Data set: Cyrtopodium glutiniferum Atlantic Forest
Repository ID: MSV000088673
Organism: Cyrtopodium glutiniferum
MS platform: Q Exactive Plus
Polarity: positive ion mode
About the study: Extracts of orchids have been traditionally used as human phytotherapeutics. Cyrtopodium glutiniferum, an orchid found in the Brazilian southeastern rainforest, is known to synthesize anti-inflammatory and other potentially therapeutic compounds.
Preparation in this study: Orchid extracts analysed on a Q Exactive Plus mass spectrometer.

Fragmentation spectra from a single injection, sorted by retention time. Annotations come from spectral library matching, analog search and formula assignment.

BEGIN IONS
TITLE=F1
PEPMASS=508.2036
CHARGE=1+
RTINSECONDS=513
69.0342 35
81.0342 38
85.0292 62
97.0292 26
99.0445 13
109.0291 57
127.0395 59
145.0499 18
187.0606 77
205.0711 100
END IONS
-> Likely formula C21H30O13 ([M+NH4]+, ion C21H34NO13+). Likely class: Organooxygen compounds. Estimated probability 0.99.
Annotated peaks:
m/z 69.0342 C4H5O+
m/z 81.0342 C5H5O+
m/z 85.0292 C4H5O2+
m/z 97.0292 C5H5O2+
m/z 99.0445 C5H7O2+
m/z 109.0291 C6H5O2+
m/z 127.0395 C6H7O3+
m/z 145.0499 C6H9O4+
m/z 187.0606 C8H11O5+
m/z 205.0711 C8H13O6+

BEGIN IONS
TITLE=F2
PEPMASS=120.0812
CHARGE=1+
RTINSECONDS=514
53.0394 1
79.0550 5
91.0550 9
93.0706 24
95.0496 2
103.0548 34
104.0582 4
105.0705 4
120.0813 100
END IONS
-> Ion formula C8H10N+; adduct and structure open. May be an in-source fragment. Estimated probability 1.00.
Annotated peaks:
m/z 79.0550 C6H7+
m/z 91.0550 C7H7+
m/z 93.0706 C7H9+
m/z 103.0548 C8H7+
m/z 120.0813 C8H10N+ precursor

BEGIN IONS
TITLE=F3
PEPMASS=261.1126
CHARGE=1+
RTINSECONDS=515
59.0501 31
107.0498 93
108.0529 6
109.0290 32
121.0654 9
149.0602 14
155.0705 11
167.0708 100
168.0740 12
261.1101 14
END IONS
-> Likely formula C15H16O4 ([M+H]+, ion C15H17O4+). Estimated probability 0.99.
Annotated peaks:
m/z 59.0501 C3H7O+
m/z 107.0498 C7H7O+
m/z 109.0290 C6H5O2+
m/z 121.0654 C8H9O+
m/z 149.0602 C9H9O2+
m/z 155.0705 C8H11O3+
m/z 167.0708 C9H11O3+

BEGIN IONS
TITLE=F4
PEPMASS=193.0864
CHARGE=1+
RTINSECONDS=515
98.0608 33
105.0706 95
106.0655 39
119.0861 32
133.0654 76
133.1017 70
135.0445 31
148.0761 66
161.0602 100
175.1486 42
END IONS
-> Ion formula C11H13O3+; adduct and structure open. Estimated probability 1.00.
Annotated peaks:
m/z 105.0706 C8H9+
m/z 119.0861 C9H11+
m/z 133.0654 C9H9O+
m/z 135.0445 C8H7O2+
m/z 161.0602 C10H9O2+

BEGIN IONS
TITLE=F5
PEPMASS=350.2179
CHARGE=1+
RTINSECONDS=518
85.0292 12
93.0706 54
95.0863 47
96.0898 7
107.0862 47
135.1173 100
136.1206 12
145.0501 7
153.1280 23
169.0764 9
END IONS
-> Likely formula C16H28O7 ([M+NH4]+, ion C16H32NO7+). Likely class: Prenol lipids. Estimated probability 0.96.
Annotated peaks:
m/z 85.0292 C4H5O2+
m/z 93.0706 C7H9+
m/z 95.0863 C7H11+
m/z 107.0862 C8H11+
m/z 135.1173 C10H15+
m/z 145.0501 C6H9O4+
m/z 153.1280 C10H17O+
Possible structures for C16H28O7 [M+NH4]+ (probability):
CC(C)C1(OC2OC(CO)C(O)C(O)C2O)CC=C(CO)CC1: 0.05
CC(C)=CCC(O)C(C)=CCOC1OC(CO)C(O)C(O)C1O: 0.05
something else: 0.90

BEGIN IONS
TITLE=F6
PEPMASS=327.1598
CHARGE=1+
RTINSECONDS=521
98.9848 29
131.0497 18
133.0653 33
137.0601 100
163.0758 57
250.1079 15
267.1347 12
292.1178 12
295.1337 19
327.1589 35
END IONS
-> Ion formula C20H23O4+; adduct and structure open. Estimated probability 0.99.
Annotated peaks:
m/z 131.0497 C9H7O+
m/z 133.0653 C9H9O+
m/z 137.0601 C8H9O2+
m/z 163.0758 C10H11O2+
m/z 295.1337 C19H19O3+
m/z 327.1589 C20H23O4+ precursor

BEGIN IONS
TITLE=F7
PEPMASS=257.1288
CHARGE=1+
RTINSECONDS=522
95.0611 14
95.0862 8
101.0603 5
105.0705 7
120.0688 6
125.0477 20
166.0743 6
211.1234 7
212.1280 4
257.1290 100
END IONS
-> Ion formula C15H17N2O2+; adduct and structure open. Estimated probability 0.95.
Annotated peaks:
m/z 95.0611 C5H7N2+
m/z 95.0862 C7H11+
m/z 101.0603 C5H9O2+
m/z 105.0705 C8H9+
m/z 120.0688 C7H8N2+•
m/z 125.0477 C6H7NO2+•
m/z 166.0743 C8H10N2O2+•
m/z 211.1234 C14H15N2+
m/z 257.1290 C15H17N2O2+ precursor

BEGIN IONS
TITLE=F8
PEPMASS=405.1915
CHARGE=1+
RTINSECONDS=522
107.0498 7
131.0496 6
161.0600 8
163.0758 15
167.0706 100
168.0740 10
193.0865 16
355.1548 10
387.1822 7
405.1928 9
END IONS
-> Ion formula C22H29O7+; adduct and structure open. Estimated probability 1.00.
Annotated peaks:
m/z 107.0498 C7H7O+
m/z 131.0496 C9H7O+
m/z 161.0600 C10H9O2+
m/z 163.0758 C10H11O2+
m/z 167.0706 C9H11O3+
m/z 193.0865 C11H13O3+
m/z 355.1548 C21H23O5+
m/z 387.1822 C22H27O6+
m/z 405.1928 C22H29O7+ precursor

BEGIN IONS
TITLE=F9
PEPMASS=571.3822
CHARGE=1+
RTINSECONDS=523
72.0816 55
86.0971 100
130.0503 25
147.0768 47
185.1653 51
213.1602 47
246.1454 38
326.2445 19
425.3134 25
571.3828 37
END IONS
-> Likely formula C27H50N6O7 ([M+H]+, ion C27H51N6O7+). Likely class: Carboxylic acids and derivatives. Estimated probability 0.99.
Annotated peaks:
m/z 72.0816 C4H10N+
m/z 86.0971 C5H12N+
m/z 130.0503 C5H8NO3+
m/z 147.0768 C5H11N2O3+
m/z 185.1653 C10H21N2O+
m/z 213.1602 C11H21N2O2+
m/z 246.1454 C10H20N3O4+
m/z 326.2445 C17H32N3O3+
m/z 425.3134 C22H41N4O4+
m/z 571.3828 C27H51N6O7+ precursor

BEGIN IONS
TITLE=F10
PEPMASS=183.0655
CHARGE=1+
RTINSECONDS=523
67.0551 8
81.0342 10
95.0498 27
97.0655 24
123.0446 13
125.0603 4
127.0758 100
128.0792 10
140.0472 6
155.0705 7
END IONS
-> Likely formula C9H10O4 ([M+H]+, ion C9H11O4+). Estimated probability 0.81.
Annotated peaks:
m/z 67.0551 C5H7+
m/z 81.0342 C5H5O+
m/z 95.0498 C6H7O+
m/z 97.0655 C6H9O+
m/z 123.0446 C7H7O2+
m/z 125.0603 C7H9O2+
m/z 127.0758 C7H11O2+
m/z 155.0705 C8H11O3+

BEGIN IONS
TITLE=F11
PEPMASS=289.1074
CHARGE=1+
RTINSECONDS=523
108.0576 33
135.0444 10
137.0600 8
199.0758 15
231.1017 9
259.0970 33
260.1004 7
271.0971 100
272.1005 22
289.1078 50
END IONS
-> Likely formula C16H16O5 ([M+H]+, ion C16H17O5+). Likely class: Benzene and substituted derivatives. Estimated probability 0.96.
Annotated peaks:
m/z 108.0576 C7H8O+•
m/z 135.0444 C8H7O2+
m/z 137.0600 C8H9O2+
m/z 199.0758 C13H11O2+
m/z 231.1017 C14H15O3+
m/z 259.0970 C15H15O4+
m/z 271.0971 C16H15O4+
m/z 289.1078 C16H17O5+ precursor

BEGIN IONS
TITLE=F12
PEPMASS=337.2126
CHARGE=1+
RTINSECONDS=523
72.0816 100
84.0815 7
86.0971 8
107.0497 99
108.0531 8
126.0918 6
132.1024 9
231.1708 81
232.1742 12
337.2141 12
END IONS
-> Likely formula C18H28N2O4 ([M+H]+, ion C18H29N2O4+). Likely class: Carboxylic acids and derivatives. Estimated probability 0.99.
Annotated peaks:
m/z 72.0816 C4H10N+
m/z 84.0815 C5H10N+
m/z 86.0971 C5H12N+
m/z 107.0497 C7H7O+
m/z 126.0918 C7H12NO+
m/z 132.1024 C6H14NO2+
m/z 231.1708 C11H23N2O3+
m/z 337.2141 C18H29N2O4+ precursor

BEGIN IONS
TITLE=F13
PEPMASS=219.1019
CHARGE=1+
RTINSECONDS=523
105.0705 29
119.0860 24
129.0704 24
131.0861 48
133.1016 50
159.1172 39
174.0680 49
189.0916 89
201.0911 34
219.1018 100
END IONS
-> Ion formula C13H15O3+; adduct and structure open. Estimated probability 1.00.
Annotated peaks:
m/z 105.0705 C8H9+
m/z 119.0860 C9H11+
m/z 129.0704 C10H9+
m/z 131.0861 C10H11+
m/z 133.1016 C10H13+
m/z 174.0680 C11H10O2+•
m/z 189.0916 C12H13O2+
m/z 201.0911 C13H13O2+
m/z 219.1018 C13H15O3+ precursor

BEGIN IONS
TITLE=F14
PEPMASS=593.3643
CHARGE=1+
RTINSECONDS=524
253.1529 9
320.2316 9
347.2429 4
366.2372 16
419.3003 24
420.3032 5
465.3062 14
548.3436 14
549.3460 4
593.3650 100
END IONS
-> Likely formula C27H50N6O7 ([M+Na]+, ion C27H50N6NaO7+). Likely class: Carboxylic acids and derivatives. Estimated probability 0.99.
Annotated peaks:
m/z 253.1529 C11H22N2NaO3+
m/z 548.3436 C26H47N5NaO6+
m/z 593.3650 C27H50N6NaO7+ precursor

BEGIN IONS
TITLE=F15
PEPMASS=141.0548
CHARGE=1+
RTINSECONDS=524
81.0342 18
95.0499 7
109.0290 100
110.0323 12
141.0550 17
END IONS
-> Likely formula C7H8O3 ([M+H]+, ion C7H9O3+). Likely class: Phenols. Estimated probability 1.00.
Annotated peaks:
m/z 81.0342 C5H5O+
m/z 95.0499 C6H7O+
m/z 109.0290 C6H5O2+
m/z 141.0550 C7H9O3+ precursor
Possible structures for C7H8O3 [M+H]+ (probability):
3-Methoxycatechol, COc1cccc(O)c1O: 0.38
3-hydroxy-6-methoxycyclohexa-2,4-dien-1-one, COC1C=CC(O)=CC1=O: 0.22
2-methoxycyclohex-4-ene-1,3-dione, COC1C(=O)C=CCC1=O: 0.14
4-hydroxy-5-methoxycyclohexa-2,4-dien-1-one, COC1=C(O)C=CC(=O)C1: 0.09
4-Methoxybenzene-1,2-diol, COc1ccc(O)c(O)c1: 0.04
something else: 0.13

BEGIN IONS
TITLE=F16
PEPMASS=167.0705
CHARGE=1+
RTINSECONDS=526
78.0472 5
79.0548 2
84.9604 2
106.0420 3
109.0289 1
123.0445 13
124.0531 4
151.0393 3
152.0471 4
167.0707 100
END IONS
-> Ion formula C9H11O3+; adduct and structure open. Estimated probability 1.00.
Annotated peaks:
m/z 78.0472 C6H6+•
m/z 79.0548 C6H7+
m/z 106.0420 C7H6O+•
m/z 109.0289 C6H5O2+
m/z 123.0445 C7H7O2+
m/z 124.0531 C7H8O2+•
m/z 151.0393 C8H7O3+
m/z 152.0471 C8H8O3+•
m/z 167.0707 C9H11O3+ precursor

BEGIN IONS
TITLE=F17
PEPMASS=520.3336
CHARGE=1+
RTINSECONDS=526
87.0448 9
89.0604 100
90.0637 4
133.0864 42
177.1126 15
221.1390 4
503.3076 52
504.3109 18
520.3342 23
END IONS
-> Tentative: undecaethylene glycol (C22H46O12, [M+NH4]+), OCCOCCOCCOCCOCCOCCOCCOCCOCCOCCOCCO, or a close isomer. (Organooxygen compounds).
Annotated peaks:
m/z 87.0448 C4H7O2+
m/z 89.0604 C4H9O2+
m/z 133.0864 C6H13O3+
m/z 177.1126 C8H17O4+
m/z 221.1390 C10H21O5+
m/z 503.3076 C22H47O12+
m/z 520.3342 C22H50NO12+ precursor

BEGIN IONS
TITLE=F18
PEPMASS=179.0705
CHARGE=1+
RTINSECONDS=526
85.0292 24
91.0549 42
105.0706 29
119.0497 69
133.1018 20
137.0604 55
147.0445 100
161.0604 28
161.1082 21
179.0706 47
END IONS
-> Ion formula C10H11O3+; adduct and structure open. Estimated probability 1.00.
Annotated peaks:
m/z 85.0292 C4H5O2+
m/z 91.0549 C7H7+
m/z 105.0706 C8H9+
m/z 119.0497 C8H7O+
m/z 137.0604 C8H9O2+
m/z 147.0445 C9H7O2+
m/z 161.0604 C10H9O2+
m/z 179.0706 C10H11O3+ precursor
Possible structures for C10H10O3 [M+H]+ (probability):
Methyl 4-hydroxycinnamate, COC(=O)C=Cc1ccc(O)cc1: 0.25
Coniferyl aldehyde, COc1cc(C=CC=O)ccc1O: 0.08
something else: 0.67

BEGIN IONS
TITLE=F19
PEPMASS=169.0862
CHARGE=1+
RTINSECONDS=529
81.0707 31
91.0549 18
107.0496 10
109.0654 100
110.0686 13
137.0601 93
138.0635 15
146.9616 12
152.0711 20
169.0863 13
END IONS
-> Ion formula C9H13O3+; adduct and structure open. Estimated probability 1.00.
Annotated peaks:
m/z 81.0707 C6H9+
m/z 91.0549 C7H7+
m/z 107.0496 C7H7O+
m/z 109.0654 C7H9O+
m/z 137.0601 C8H9O2+
m/z 169.0863 C9H13O3+ precursor

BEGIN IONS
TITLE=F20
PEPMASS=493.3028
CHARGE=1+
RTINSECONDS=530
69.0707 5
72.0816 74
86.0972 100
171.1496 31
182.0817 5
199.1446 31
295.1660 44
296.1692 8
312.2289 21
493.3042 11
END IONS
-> Likely formula C25H40N4O6 ([M+H]+, ion C25H41N4O6+). Likely class: Polypeptides. Estimated probability 1.00.
Annotated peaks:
m/z 69.0707 C5H9+
m/z 72.0816 C4H10N+
m/z 86.0972 C5H12N+
m/z 171.1496 C9H19N2O+
m/z 182.0817 C9H12NO3+
m/z 199.1446 C10H19N2O2+
m/z 295.1660 C15H23N2O4+
m/z 312.2289 C16H30N3O3+
m/z 493.3042 C25H41N4O6+ precursor
Possible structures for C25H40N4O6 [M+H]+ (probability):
CCC(C)C(NC(=O)C(NC(=O)C(N)C(C)C)C(C)C)C(=O)NC(Cc1ccc(O)cc1)C(=O)O (in silico): 0.13
CC(C)CC(NC(=O)C(NC(=O)C(N)C(C)C)C(C)C)C(=O)NC(Cc1ccc(O)cc1)C(=O)O (in silico): 0.04
something else: 0.83

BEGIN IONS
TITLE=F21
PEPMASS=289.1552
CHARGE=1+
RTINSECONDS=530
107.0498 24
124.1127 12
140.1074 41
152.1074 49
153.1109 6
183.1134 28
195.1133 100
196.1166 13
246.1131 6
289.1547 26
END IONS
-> Likely formula C16H20N2O3 ([M+H]+, ion C16H21N2O3+). Estimated probability 0.92.
Annotated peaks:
m/z 107.0498 C7H7O+
m/z 124.1127 C8H14N+
m/z 140.1074 C8H14NO+
m/z 152.1074 C9H14NO+
m/z 183.1134 C9H15N2O2+
m/z 195.1133 C10H15N2O2+
m/z 246.1131 C14H16NO3+
m/z 289.1547 C16H21N2O3+ precursor

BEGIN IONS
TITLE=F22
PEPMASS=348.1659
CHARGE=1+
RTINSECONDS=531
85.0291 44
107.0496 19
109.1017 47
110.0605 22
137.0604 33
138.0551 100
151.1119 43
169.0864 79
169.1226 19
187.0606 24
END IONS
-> Ion formula C15H26NO8+; adduct and structure open. Estimated probability 1.00.
Annotated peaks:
m/z 85.0291 C4H5O2+
m/z 107.0496 C7H7O+
m/z 109.1017 C8H13+
m/z 137.0604 C8H9O2+
m/z 151.1119 C10H15O+
m/z 169.0864 C9H13O3+
m/z 169.1226 C10H17O2+
m/z 187.0606 C8H11O5+

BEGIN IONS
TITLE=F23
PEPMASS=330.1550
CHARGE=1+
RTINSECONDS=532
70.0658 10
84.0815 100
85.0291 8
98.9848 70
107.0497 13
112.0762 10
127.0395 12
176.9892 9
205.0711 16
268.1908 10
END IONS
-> Ion formula C15H24NO7+; adduct and structure open. This ion alone may not settle the call. Estimated probability 0.96.
Annotated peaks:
m/z 70.0658 C4H8N+
m/z 84.0815 C5H10N+
m/z 85.0291 C4H5O2+
m/z 107.0497 C7H7O+
m/z 112.0762 C6H10NO+
m/z 127.0395 C6H7O3+
m/z 205.0711 C8H13O6+

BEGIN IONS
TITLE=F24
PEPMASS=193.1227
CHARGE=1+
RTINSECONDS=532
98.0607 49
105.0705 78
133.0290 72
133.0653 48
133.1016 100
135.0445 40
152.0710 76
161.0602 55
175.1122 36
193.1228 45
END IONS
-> Ion formula C12H17O2+; adduct and structure open. Estimated probability 0.98.
Annotated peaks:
m/z 105.0705 C8H9+
m/z 133.0653 C9H9O+
m/z 133.1016 C10H13+
m/z 135.0445 C8H7O2+
m/z 175.1122 C12H15O+
m/z 193.1228 C12H17O2+ precursor
Possible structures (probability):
Senkyunolide A, CCCCC1OC(=O)C2=C1CCC=C2 as [M+H]+: 0.14
Jasmonic acid, CCC=CCC1C(=O)CCC1CC(=O)O as [M+H-H2O]+: 0.05
spiro[bicyclo[3.2.0]heptane-7,2'-cyclohexane]-1',6-dione, O=C1CCCCC12C(=O)C1CCCC12 as [M+H]+: 0.04
something else: 0.77

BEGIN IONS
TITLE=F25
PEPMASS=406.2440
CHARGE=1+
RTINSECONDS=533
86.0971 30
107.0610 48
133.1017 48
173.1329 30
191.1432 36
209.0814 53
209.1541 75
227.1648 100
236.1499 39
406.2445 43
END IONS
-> Ion formula C19H36NO8+; adduct and structure open. Estimated probability 1.00.
Annotated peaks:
m/z 133.1017 C10H13+
m/z 173.1329 C13H17+
m/z 191.1432 C13H19O+
m/z 209.0814 C11H13O4+
m/z 209.1541 C13H21O2+
m/z 227.1648 C13H23O3+
m/z 236.1499 C10H22NO5+
m/z 406.2445 C19H36NO8+ precursor

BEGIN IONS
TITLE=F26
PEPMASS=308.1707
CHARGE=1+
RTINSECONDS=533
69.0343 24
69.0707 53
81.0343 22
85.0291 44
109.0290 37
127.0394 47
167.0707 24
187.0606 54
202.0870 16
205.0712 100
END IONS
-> Likely formula C13H22O7 ([M+NH4]+, ion C13H26NO7+). Estimated probability 0.95.
Annotated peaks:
m/z 69.0343 C4H5O+
m/z 69.0707 C5H9+
m/z 81.0343 C5H5O+
m/z 85.0291 C4H5O2+
m/z 109.0290 C6H5O2+
m/z 127.0394 C6H7O3+
m/z 167.0707 C9H11O3+
m/z 205.0712 C8H13O6+

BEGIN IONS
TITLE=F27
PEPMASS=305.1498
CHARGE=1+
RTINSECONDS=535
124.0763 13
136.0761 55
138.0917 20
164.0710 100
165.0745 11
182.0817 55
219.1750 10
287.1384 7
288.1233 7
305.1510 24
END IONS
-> Ion formula C16H21N2O4+; adduct and structure open. Estimated probability 0.99.
Annotated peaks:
m/z 124.0763 C7H10NO+
m/z 136.0761 C8H10NO+
m/z 138.0917 C8H12NO+
m/z 164.0710 C9H10NO2+
m/z 182.0817 C9H12NO3+
m/z 305.1510 C16H21N2O4+ precursor

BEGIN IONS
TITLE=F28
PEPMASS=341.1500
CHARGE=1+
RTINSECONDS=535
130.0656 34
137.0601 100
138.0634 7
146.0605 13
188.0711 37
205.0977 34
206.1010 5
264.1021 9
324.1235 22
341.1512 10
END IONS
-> C19H20N2O4, [M+H]+: COc1cc(CNC(Cc2c[nH]c3ccccc23)C(=O)O)ccc1O or an isomer (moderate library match).
Annotated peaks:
m/z 130.0656 C9H8N+
m/z 137.0601 C8H9O2+
m/z 146.0605 C9H8NO+
m/z 188.0711 C11H10NO2+
m/z 205.0977 C11H13N2O2+
m/z 341.1512 C19H21N2O4+ precursor

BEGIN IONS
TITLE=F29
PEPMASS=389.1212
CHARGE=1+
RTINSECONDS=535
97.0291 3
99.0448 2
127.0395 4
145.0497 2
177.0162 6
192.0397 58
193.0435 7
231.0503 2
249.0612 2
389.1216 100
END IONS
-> Likely formula C18H22O8 ([M+Na]+, ion C18H22NaO8+). Estimated probability 0.95.
Annotated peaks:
m/z 97.0291 C5H5O2+
m/z 127.0395 C6H7O3+
m/z 145.0497 C6H9O4+
m/z 177.0162 C7H6NaO4+
m/z 192.0397 C8H9NaO4+•
m/z 389.1216 C18H22NaO8+ precursor
Possible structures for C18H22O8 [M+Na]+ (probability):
COc1cc(C(O)C(CO)Oc2c(OC)cc(O)cc2OC)ccc1O: 0.12
COc1cc(C(O)COc2c(OC)cc(O)cc2OC)cc(OC)c1O (in silico): 0.03
something else: 0.85

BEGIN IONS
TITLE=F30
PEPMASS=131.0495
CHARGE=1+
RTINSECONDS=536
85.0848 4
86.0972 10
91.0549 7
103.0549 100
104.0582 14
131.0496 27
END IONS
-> Ion formula C9H7O+; adduct and structure open. May be an in-source fragment. Estimated probability 0.96.
Annotated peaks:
m/z 103.0549 C8H7+
m/z 131.0496 C9H7O+ precursor

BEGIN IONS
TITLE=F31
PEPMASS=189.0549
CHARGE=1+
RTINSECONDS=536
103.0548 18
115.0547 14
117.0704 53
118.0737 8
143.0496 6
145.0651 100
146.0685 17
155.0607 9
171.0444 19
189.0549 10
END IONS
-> Ion formula C11H9O3+; adduct and structure open. Estimated probability 1.00.
Annotated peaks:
m/z 103.0548 C8H7+
m/z 115.0547 C9H7+
m/z 117.0704 C9H9+
m/z 143.0496 C10H7O+
m/z 145.0651 C10H9O+
m/z 171.0444 C11H7O2+
m/z 189.0549 C11H9O3+ precursor

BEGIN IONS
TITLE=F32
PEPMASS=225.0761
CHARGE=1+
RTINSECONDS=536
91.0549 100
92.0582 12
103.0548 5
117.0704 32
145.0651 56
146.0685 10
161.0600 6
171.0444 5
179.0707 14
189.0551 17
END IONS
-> Likely formula C11H12O5 ([M+H]+, ion C11H13O5+). Estimated probability 0.99.
Annotated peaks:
m/z 91.0549 C7H7+
m/z 103.0548 C8H7+
m/z 117.0704 C9H9+
m/z 145.0651 C10H9O+
m/z 161.0600 C10H9O2+
m/z 171.0444 C11H7O2+
m/z 179.0707 C10H11O3+
m/z 189.0551 C11H9O3+

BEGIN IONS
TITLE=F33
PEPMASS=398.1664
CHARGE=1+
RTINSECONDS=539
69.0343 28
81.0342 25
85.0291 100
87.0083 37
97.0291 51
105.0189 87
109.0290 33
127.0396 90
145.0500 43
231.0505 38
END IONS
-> Likely formula C15H24O11 ([M+NH4]+, ion C15H28NO11+). Estimated probability 0.97.
Annotated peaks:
m/z 69.0343 C4H5O+
m/z 81.0342 C5H5O+
m/z 85.0291 C4H5O2+
m/z 87.0083 C3H3O3+
m/z 97.0291 C5H5O2+
m/z 105.0189 C3H5O4+
m/z 109.0290 C6H5O2+
m/z 127.0396 C6H7O3+
m/z 145.0500 C6H9O4+

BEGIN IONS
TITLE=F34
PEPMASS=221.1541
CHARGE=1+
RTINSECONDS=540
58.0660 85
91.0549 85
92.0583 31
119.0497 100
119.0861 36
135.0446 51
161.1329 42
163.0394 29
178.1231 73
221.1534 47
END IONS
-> Ion formula C14H21O2+; adduct and structure open. Estimated probability 0.99.
Annotated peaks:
m/z 91.0549 C7H7+
m/z 119.0497 C8H7O+
m/z 119.0861 C9H11+
m/z 135.0446 C8H7O2+
m/z 161.1329 C12H17+
m/z 221.1534 C14H21O2+ precursor

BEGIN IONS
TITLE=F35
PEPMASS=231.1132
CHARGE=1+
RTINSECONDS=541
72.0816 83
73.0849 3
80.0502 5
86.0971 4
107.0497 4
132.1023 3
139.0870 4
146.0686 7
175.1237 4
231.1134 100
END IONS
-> Ion formula C13H15N2O2+; adduct and structure open. Estimated probability 0.96.
Annotated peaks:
m/z 72.0816 C4H10N+
m/z 80.0502 C5H6N+
m/z 107.0497 C7H7O+
m/z 139.0870 C7H11N2O+
m/z 175.1237 C11H15N2+
m/z 231.1134 C13H15N2O2+ precursor

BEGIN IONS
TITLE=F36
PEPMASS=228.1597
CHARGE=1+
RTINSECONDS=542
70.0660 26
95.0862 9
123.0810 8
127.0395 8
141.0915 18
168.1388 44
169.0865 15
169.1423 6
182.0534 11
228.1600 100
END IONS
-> Ion formula C12H22NO3+; adduct and structure open. Estimated probability 1.00.
Annotated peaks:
m/z 95.0862 C7H11+
m/z 123.0810 C8H11O+
m/z 127.0395 C6H7O3+
m/z 141.0915 C8H13O2+
m/z 168.1388 C10H18NO+
m/z 169.0865 C9H13O3+
m/z 228.1600 C12H22NO3+ precursor

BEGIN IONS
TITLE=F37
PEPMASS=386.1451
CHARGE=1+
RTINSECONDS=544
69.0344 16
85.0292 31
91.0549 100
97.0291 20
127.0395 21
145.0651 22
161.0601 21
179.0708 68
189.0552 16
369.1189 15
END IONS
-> Likely formula C17H20O9 ([M+NH4]+, ion C17H24NO9+). Estimated probability 0.98.
Annotated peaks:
m/z 69.0344 C4H5O+
m/z 85.0292 C4H5O2+
m/z 91.0549 C7H7+
m/z 97.0291 C5H5O2+
m/z 127.0395 C6H7O3+
m/z 145.0651 C10H9O+
m/z 161.0601 C10H9O2+
m/z 179.0708 C10H11O3+
m/z 189.0552 C11H9O3+
m/z 369.1189 C17H21O9+

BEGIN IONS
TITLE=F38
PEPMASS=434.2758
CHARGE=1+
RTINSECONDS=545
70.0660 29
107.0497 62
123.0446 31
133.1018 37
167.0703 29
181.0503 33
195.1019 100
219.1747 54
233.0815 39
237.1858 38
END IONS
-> Ion formula C21H40NO8+; adduct and structure open. Estimated probability 0.99.
Annotated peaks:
m/z 107.0497 C7H7O+
m/z 123.0446 C7H7O2+
m/z 133.1018 C10H13+
m/z 167.0703 C9H11O3+
m/z 181.0503 C9H9O4+
m/z 195.1019 C11H15O3+
m/z 219.1747 C15H23O+
m/z 233.0815 C13H13O4+
m/z 237.1858 C15H25O2+
